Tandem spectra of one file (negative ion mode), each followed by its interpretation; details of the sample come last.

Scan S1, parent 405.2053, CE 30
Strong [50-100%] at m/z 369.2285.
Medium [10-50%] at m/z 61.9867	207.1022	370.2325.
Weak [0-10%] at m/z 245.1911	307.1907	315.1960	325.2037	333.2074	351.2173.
Ion formula C20H34ClO6-; adduct and structure open. Likely class: Fatty Acyls. Another ion of the same compound would help confirm this. Estimated probability 0.90. Elutes at 8.7 min.
Assigned peaks: m/z 207.1022 C12H15O3-; m/z 245.1911 C17H25O-; m/z 307.1907 C18H27O4- (C2H7ClO2 lost); m/z 315.1960 C20H27O3- (H7ClO3 lost); m/z 333.2074 C20H29O4- (H5ClO2 lost); m/z 351.2173 C20H31O5- (H3ClO lost); m/z 369.2285 C20H33O6- (HCl lost)

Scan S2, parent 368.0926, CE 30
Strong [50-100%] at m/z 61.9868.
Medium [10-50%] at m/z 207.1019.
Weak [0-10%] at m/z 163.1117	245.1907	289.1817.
No confident match or formula. Elutes at 8.8 min.

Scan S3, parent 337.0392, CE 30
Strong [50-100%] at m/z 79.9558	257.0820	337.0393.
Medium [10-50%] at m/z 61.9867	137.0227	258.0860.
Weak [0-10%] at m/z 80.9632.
Ion formula C15H13O7S-; adduct and structure open. Estimated probability 0.98. Elutes at 8.9 min.
Assigned peaks: m/z 80.9632 HO3S-; m/z 137.0227 C7H5O3-; m/z 257.0820 C15H13O4- (SO3 lost); m/z 337.0393 precursor

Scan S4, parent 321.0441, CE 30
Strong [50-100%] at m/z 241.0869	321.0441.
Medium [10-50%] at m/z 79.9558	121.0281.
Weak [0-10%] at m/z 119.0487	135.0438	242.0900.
C15H13O6S-; most likely C15H14O6S as [M-H]-. No structure assigned. Likely class: Isoflavonoids. Estimated probability 0.96. Elutes at 9.1 min.
Assigned peaks: m/z 119.0487 C8H7O-; m/z 121.0281 C7H5O2-; m/z 135.0438 C8H7O2-; m/z 241.0869 C15H13O3- (SO3 lost); m/z 321.0441 precursor
Chance of each structure for C15H14O6S [M-H]-: O=S(=O)(O)Oc1ccc(C2COc3cc(O)ccc3C2)cc1, p=0.50; O=S(=O)(O)Oc1ccc2c(c1)OCC(c1ccc(O)cc1)C2 (in silico), p=0.03; other, p=0.47

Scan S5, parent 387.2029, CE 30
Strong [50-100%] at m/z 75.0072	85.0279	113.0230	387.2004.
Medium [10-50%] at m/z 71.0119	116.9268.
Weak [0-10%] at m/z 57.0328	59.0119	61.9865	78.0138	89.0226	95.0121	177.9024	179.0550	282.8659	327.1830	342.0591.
C19H31O8-; most likely C19H32O8 as [M-H]-. No structure assigned. Estimated probability 0.94. Elutes at 9.3 min.
Assigned peaks: m/z 57.0328 C3H5O-; m/z 59.0119 C2H3O2-; m/z 71.0119 C3H3O2-; m/z 75.0072 C2H3O3-; m/z 85.0279 C4H5O2-; m/z 89.0226 C3H5O3-; m/z 95.0121 C5H3O2-; m/z 113.0230 C5H5O3-; m/z 179.0550 C6H11O6-; m/z 387.2004 precursor

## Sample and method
Organism or sample type: Mus musculus
Mass spectrometer: Thermo Q Exactive Orbitrap
Study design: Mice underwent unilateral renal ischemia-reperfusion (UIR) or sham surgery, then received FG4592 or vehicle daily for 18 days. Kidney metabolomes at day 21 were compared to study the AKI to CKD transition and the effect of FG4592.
Run details: time: day 21 after surgery; strain: C57BL/6; treatment: unilateral ischemia-reperfusion (UIR); material: kidney; method: negative mode
Dataset: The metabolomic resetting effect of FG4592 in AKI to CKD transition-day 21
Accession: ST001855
